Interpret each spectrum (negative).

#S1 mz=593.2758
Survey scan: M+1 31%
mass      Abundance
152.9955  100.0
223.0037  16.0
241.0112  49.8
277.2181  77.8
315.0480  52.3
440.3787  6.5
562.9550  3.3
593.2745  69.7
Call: Level 3: LPI 18:3 | C27H47O12P | [M-H]-. Double-bond position and branching are not determined. Retention 6.7 min. Collision energy 30.
Peak formulas, by exact mass: 593.2745: C27H46O12P- precursor; 315.0480: C9H16O10P-; 277.2181: C18H29O2-; 241.0112: C6H10O8P-; 152.9955: C3H6O5P-

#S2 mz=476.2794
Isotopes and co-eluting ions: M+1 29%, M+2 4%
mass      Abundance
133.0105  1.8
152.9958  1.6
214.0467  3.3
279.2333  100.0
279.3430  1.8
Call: [M-H]- of LPE 18:2, C23H44NO7P (rule-based lipid annotation). The chain is known only by its carbons and double bonds. Retention 6.8 min. Collision energy 30.
Peak formulas, by exact mass: 279.2333: C18H31O2-

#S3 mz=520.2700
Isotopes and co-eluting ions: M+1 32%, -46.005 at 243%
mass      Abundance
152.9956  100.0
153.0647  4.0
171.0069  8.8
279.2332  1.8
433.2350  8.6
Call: Ion formula C24H43NO9P-; adduct and structure open. Estimated probability 1.00. Retention 6.9 min. Collision energy 30.
Peak formulas, by exact mass: 433.2350: C21H38O7P- (C3H5NO2 lost); 171.0069: C3H8O6P-; 152.9956: C3H6O5P-

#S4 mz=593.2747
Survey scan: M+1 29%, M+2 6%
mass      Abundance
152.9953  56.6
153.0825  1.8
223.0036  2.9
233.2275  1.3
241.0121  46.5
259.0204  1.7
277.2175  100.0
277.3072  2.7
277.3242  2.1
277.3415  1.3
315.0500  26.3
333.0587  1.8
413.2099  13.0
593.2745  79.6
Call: [M-H]- of LPI 18:3, C27H47O12P (rule-based lipid annotation). Retention 7.0 min. Collision energy 30.
Peak formulas, by exact mass: 593.2745: C27H46O12P- precursor; 413.2099: C21H34O6P-; 315.0500: C16H11O7-; 277.2175: C18H29O2-; 241.0121: C6H10O8P-; 152.9953: C3H6O5P-

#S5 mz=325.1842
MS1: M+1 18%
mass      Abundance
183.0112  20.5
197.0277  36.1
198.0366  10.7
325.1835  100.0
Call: Ion C18H29O3S-, likely [M-H]- of C18H30O3S; structure open. Likely class: Benzene and substituted derivatives. Estimated probability 0.99. Retention 7.1 min. Collision energy 30.
Possible structures for C18H30O3S [M-H]- (probability): 4-dodecan-3-ylbenzenesulfonic acid, CCCCCCCCCC(CC)c1ccc(S(=O)(=O)O)cc1 (28%); none of these (72%)
Peak formulas, by exact mass: 325.1835: C18H29O3S- precursor; 197.0277: C9H9O3S-; 183.0112: C8H7O3S-

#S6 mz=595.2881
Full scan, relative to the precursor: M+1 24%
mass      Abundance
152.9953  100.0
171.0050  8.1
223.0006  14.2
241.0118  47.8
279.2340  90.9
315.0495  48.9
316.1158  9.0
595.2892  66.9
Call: Fragments are those of a lysophosphatidylinositol. Mass fits LPI 18:2, C27H49O12P, as [M-H]-. The chain is known only by its carbons and double bonds. Retention 7.2 min. Collision energy 30.
Peak formulas, by exact mass: 595.2892: C27H48O12P- precursor; 241.0118: C6H10O8P-; 223.0006: C6H8O7P-; 152.9953: C3H6O5P-

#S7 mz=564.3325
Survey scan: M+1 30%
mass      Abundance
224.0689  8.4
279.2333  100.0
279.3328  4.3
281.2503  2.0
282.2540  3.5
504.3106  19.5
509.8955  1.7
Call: Level 3: LPC 18:2 | C26H50NO7P | [M+HCOO]-. Retention 7.2 min. Collision energy 30.
Peak formulas, by exact mass: 504.3106: C25H47NO7P- (C2H4O2 lost); 279.2333: C18H31O2-; 224.0689: C7H15NO5P-

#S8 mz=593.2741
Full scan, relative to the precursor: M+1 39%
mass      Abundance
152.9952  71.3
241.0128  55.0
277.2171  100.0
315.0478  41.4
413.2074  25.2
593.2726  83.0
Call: Lipid: LPI 18:3 (C27H47O12P, [M-H]-). The chain is known only by its carbons and double bonds. Retention 7.2 min. Collision energy 30.
Peak formulas, by exact mass: 593.2726: C27H46O12P- precursor; 413.2074: C21H34O6P-; 315.0478: C9H16O10P-; 277.2171: C18H29O2-; 152.9952: C3H6O5P-

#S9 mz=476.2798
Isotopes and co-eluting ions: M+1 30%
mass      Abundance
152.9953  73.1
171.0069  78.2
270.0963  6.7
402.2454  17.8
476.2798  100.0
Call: Ion formula C23H43NO7P-; adduct and structure open. Likely class: Glycerophospholipids. Estimated probability 0.99. Retention 7.3 min. Collision energy 30.
Peak formulas, by exact mass: 476.2798: C23H43NO7P- precursor; 171.0069: C3H8O6P-; 152.9953: C3H6O5P-

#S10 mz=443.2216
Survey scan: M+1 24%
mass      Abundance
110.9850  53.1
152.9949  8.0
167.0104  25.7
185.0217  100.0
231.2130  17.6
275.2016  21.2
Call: Ion formula C22H36O7P-; adduct and structure open. Estimated probability 0.97. Retention 7.3 min. Collision energy 30.
Peak formulas, by exact mass: 275.2016: C18H27O2-; 185.0217: C4H10O6P-; 167.0104: C4H8O5P-; 152.9949: C3H6O5P-; 110.9850: CH4O4P-

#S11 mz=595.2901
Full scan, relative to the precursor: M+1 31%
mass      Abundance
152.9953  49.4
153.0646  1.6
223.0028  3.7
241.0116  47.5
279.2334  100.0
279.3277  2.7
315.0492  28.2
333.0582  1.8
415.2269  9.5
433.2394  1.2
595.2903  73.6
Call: lysophosphatidylinositol; LPI 18:2; C27H49O12P; [M-H]-. Retention 7.5 min. Collision energy 30.
Peak formulas, by exact mass: 595.2903: C27H48O12P- precursor; 415.2269: C21H36O6P-; 279.2334: C18H31O2-; 241.0116: C6H10O8P-; 152.9953: C3H6O5P-

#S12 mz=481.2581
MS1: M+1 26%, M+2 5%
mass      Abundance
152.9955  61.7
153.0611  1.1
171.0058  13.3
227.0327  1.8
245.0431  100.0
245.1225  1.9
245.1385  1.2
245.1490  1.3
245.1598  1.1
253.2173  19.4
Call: [M-H]- of LPG 16:1, C22H43O9P (rule-based lipid annotation). Double-bond position and branching are not determined. Retention 7.5 min. Collision energy 30.
Peak formulas, by exact mass: 253.2173: C16H29O2-; 245.0431: C6H14O8P-; 171.0058: C3H8O6P-; 152.9955: C3H6O5P-

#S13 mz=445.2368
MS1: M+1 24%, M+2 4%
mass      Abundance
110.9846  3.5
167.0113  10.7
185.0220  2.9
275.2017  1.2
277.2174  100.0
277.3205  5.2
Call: Ion C22H38O7P-, likely [M-H]- of C22H39O7P; structure open. Likely class: Glycerophospholipids. Estimated probability 0.97. Retention 7.7 min. Collision energy 30.
Possible structures for C22H39O7P [M-H]- (probability): CCC=CCC=CCC=CCCCCCCCC(=O)OCC(O)COP(=O)(O)OC (in silico) (13%); CCC=CCC=CCC=CCCCCCCCC(=O)OC(CO)COP(=O)(O)OC (in silico) (4%); none of these (83%)
Peak formulas, by exact mass: 277.2174: C18H29O2-; 167.0113: C4H8O5P-

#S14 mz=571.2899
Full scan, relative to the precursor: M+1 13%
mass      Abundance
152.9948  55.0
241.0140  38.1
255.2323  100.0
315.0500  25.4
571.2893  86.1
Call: Ion formula C25H48O12P-; adduct and structure open. Likely class: Glycerophospholipids. Estimated probability 1.00. Retention 7.8 min. Collision energy 30.
Peak formulas, by exact mass: 571.2893: C25H48O12P- precursor; 255.2323: C16H31O2-; 152.9948: C3H6O5P-

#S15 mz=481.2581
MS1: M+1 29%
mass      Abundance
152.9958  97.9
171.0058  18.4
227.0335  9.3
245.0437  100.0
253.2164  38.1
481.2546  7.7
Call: [M-H]- of LPG 16:1, C22H43O9P (rule-based lipid annotation). Double-bond position and branching are not determined. Retention 7.9 min. Collision energy 30.
Peak formulas, by exact mass: 481.2546: C22H42O9P- precursor; 253.2164: C16H29O2-; 245.0437: C6H14O8P-; 171.0058: C3H8O6P-; 152.9958: C3H6O5P-

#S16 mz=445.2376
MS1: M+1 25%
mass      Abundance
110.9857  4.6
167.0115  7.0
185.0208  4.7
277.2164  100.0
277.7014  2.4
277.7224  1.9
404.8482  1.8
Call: Ion C22H38O7P-, likely [M-H]- of C22H39O7P; structure open. Likely class: Glycerophospholipids. Estimated probability 0.97. Retention 7.9 min. Collision energy 30.
Possible structures for C22H39O7P [M-H]- (probability): CCC=CCC=CCC=CCCCCCCCC(=O)OCC(O)COP(=O)(O)OC (in silico) (13%); CCC=CCC=CCC=CCCCCCCCC(=O)OC(CO)COP(=O)(O)OC (in silico) (4%); none of these (83%)
Peak formulas, by exact mass: 277.2164: C18H29O2-; 167.0115: C4H8O5P-; 110.9857: CH4O4P-

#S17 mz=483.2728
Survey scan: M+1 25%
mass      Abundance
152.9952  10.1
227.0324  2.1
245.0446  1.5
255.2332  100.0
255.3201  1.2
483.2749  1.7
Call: Level 3: LPG 16:0 | C22H45O9P | [M-H]-. Branching and the place of the chain on the backbone are not determined. Retention 7.9 min. Collision energy 30.
Peak formulas, by exact mass: 483.2749: C22H44O9P- precursor; 255.2332: C16H31O2-; 152.9952: C3H6O5P-

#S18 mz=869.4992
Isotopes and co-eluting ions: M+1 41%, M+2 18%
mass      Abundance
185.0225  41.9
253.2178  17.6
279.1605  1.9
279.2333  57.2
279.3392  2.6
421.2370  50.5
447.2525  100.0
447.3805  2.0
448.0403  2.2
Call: No confident match or formula. Retention 7.9 min. Collision energy 30.

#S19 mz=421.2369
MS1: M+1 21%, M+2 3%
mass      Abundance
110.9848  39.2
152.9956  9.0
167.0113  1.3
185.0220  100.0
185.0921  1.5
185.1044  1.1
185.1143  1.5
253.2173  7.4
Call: Ion C20H38O7P-, likely [M-H]- of C20H39O7P; structure open. Likely class: Glycerophospholipids. Estimated probability 0.92. Retention 7.9 min. Collision energy 30.
Possible structures for C20H39O7P [M-H]- (probability): CCCCCCC=CCCCCCCCC(=O)OCC(O)COP(=O)(O)OC (in silico) (17%); none of these (83%)
Peak formulas, by exact mass: 253.2173: C16H29O2-; 185.0220: C4H10O6P-; 152.9956: C3H6O5P-; 110.9848: CH4O4P-

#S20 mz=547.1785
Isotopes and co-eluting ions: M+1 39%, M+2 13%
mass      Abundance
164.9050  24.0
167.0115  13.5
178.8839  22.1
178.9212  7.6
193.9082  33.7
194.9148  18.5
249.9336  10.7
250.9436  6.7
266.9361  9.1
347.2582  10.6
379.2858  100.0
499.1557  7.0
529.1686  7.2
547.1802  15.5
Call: Unknown. Retention 8.0 min. Collision energy 30.

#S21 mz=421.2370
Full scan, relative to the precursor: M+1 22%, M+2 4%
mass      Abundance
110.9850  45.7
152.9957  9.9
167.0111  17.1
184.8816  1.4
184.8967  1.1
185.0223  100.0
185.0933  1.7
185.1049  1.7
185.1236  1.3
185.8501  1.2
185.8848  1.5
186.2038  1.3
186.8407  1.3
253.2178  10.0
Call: Ion C20H38O7P-, likely [M-H]- of C20H39O7P; structure open. Estimated probability 0.91. Retention 8.2 min. Collision energy 30.
Possible structures for C20H39O7P [M-H]- (probability): CCCCCCC=CCCCCCCCC(=O)OCC(O)COP(=O)(O)OC (in silico) (17%); none of these (83%)
Peak formulas, by exact mass: 253.2178: C16H29O2-; 185.0223: C4H10O6P-; 167.0111: C4H8O5P-; 152.9957: C3H6O5P-; 110.9850: CH4O4P-

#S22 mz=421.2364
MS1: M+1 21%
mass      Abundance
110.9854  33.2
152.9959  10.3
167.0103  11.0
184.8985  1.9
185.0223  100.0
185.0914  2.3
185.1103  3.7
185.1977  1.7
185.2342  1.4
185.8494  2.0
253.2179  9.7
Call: Ion C20H38O7P-, likely [M-H]- of C20H39O7P; structure open. Estimated probability 0.91. Retention 8.4 min. Collision energy 30.
Possible structures for C20H39O7P [M-H]- (probability): CCCCCCC=CCCCCCCCC(=O)OCC(O)COP(=O)(O)OC (in silico) (17%); none of these (83%)
Peak formulas, by exact mass: 253.2179: C16H29O2-; 185.0223: C4H10O6P-; 167.0103: C4H8O5P-; 152.9959: C3H6O5P-; 110.9854: CH4O4P-

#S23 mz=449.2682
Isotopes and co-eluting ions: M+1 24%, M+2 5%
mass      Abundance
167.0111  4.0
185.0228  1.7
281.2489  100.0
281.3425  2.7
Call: Ion C22H42O7P-, likely [M-H]- of C22H43O7P; structure open. Likely class: Glycerophospholipids. Estimated probability 0.99. Retention 8.9 min. Collision energy 30.
Possible structures for C22H43O7P [M-H]- (probability): CCCCCCCCC=CCCCCCCCC(=O)OCC(O)COP(=O)(O)OC (47%); CCCCCCCCC=CCCCCCCCC(=O)OC(CO)COP(=O)(O)OC (17%); (2-methoxy-3-phosphonooxypropyl) (Z)-octadec-9-enoate, CCCCCCCCC=CCCCCCCCC(=O)OCC(COP(=O)(O)O)OC (4%); none of these (32%)
Peak formulas, by exact mass: 281.2489: C18H33O2-

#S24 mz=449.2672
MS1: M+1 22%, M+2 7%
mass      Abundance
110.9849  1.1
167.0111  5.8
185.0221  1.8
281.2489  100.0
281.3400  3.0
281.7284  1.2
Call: Ion C22H42O7P-, likely [M-H]- of C22H43O7P; structure open. Likely class: Glycerophospholipids. Estimated probability 0.99. Retention 9.1 min. Collision energy 30.
Possible structures for C22H43O7P [M-H]- (probability): CCCCCCCCC=CCCCCCCCC(=O)OCC(O)COP(=O)(O)OC (47%); CCCCCCCCC=CCCCCCCCC(=O)OC(CO)COP(=O)(O)OC (17%); (2-methoxy-3-phosphonooxypropyl) (Z)-octadec-9-enoate, CCCCCCCCC=CCCCCCCCC(=O)OCC(COP(=O)(O)O)OC (4%); none of these (32%)
Peak formulas, by exact mass: 281.2489: C18H33O2-; 167.0111: C4H8O5P-

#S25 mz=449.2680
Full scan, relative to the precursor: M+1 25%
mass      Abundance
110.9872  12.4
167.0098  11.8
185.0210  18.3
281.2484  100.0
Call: Ion C22H42O7P-, likely [M-H]- of C22H43O7P; structure open. Likely class: Glycerophospholipids. Estimated probability 0.99. Retention 9.2 min. Collision energy 30.
Possible structures for C22H43O7P [M-H]- (probability): CCCCCCCCC=CCCCCCCCC(=O)OCC(O)COP(=O)(O)OC (47%); CCCCCCCCC=CCCCCCCCC(=O)OC(CO)COP(=O)(O)OC (17%); (2-methoxy-3-phosphonooxypropyl) (Z)-octadec-9-enoate, CCCCCCCCC=CCCCCCCCC(=O)OCC(COP(=O)(O)O)OC (4%); none of these (32%)
Peak formulas, by exact mass: 281.2484: C18H33O2-; 185.0210: C4H10O6P-

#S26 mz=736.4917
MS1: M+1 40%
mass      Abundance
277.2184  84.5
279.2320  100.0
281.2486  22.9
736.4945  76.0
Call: Ion C41H71NO8P-, likely [M-H]- of C41H72NO8P; structure open. Likely class: Glycerophospholipids. Estimated probability 0.99. Retention 9.3 min. Collision energy 30.
Peak formulas, by exact mass: 736.4945: C41H71NO8P- precursor; 281.2486: C18H33O2-; 279.2320: C18H31O2-

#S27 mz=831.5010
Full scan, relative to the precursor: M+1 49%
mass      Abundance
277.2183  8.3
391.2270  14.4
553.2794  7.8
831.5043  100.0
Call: Ion formula C43H76O13P-; adduct and structure open. Likely class: Glycerophospholipids. Estimated probability 0.97. Retention 9.6 min. Collision energy 30.
Peak formulas, by exact mass: 831.5043: C43H76O13P- precursor; 553.2794: C25H46O11P-; 391.2270: C26H31O3-

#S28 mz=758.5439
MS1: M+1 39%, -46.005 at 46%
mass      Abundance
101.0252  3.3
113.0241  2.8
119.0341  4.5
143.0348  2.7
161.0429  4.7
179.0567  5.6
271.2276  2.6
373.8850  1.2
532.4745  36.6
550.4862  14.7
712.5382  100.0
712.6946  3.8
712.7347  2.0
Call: Ion formula C41H76NO11-; adduct and structure open. Likely class: Sphingolipids. Estimated probability 1.00. Retention 10.6 min. Collision energy 30.
Peak formulas, by exact mass: 712.5382: C40H74NO9- (CH2O2 lost); 532.4745: C34H62NO3-; 179.0567: C6H11O6-; 119.0341: C4H7O4-

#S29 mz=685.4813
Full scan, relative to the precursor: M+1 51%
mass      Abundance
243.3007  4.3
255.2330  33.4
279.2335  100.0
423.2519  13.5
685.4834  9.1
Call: CCCCCC=CCC=CCCCCCCCC(=O)OC(COC(=O)CCCCCCCCCCCCCCC)COP(=O)(O)OC or a close isomer (C38H71O8P, [M-H]-). Likely class: Glycerophospholipids. Estimated probability 0.96. Retention 11.1 min. Collision energy 30.
Possible structures for C38H71O8P [M-H]- (probability): CCCCCC=CCC=CCCCCCCCC(=O)OC(COC(=O)CCCCCCCCCCCCCCC)COP(=O)(O)OC (16%); CCCCCCCC=CCCCCCCCC(=O)OCC(COP(=O)(O)OC)OC(=O)CCCCCCCC=CCCCCCCC (5%); CCCCCCC=CCC=CCCCCCCCC(=O)OC(COC(=O)CCCCCCCCCCCCCC)COP(=O)(O)OC (4%); CCCCCC=CCC=CCCCCCCCC(=O)OCC(COP(=O)(O)OC)OC(=O)CCCCCCCCCCCCCCC (in silico) (3%); none of these (72%)
Peak formulas, by exact mass: 685.4834: C38H70O8P- precursor; 423.2519: C20H40O7P-; 279.2335: C18H31O2-; 255.2330: C16H31O2-

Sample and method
Sample origin: Ipomoea batatas
Instrument: Shimadzu LCMS-9030
Study design: Leaf metabolite profiles of four sweet potato cultivars grown in a randomized block trial in South Africa were compared by untargeted LC-MS. The aim was to find biochemical differences between cultivars.
Material: leaves
Method: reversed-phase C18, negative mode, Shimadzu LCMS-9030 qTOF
Extract: 80% methanol
Strain: Blesbok
Run details: sample source: leaves Biological Replication
Project: Metabolomic profiles of sweet potato (Ipomoea batatas) cultivars: Insights into biochemical differences
Accession: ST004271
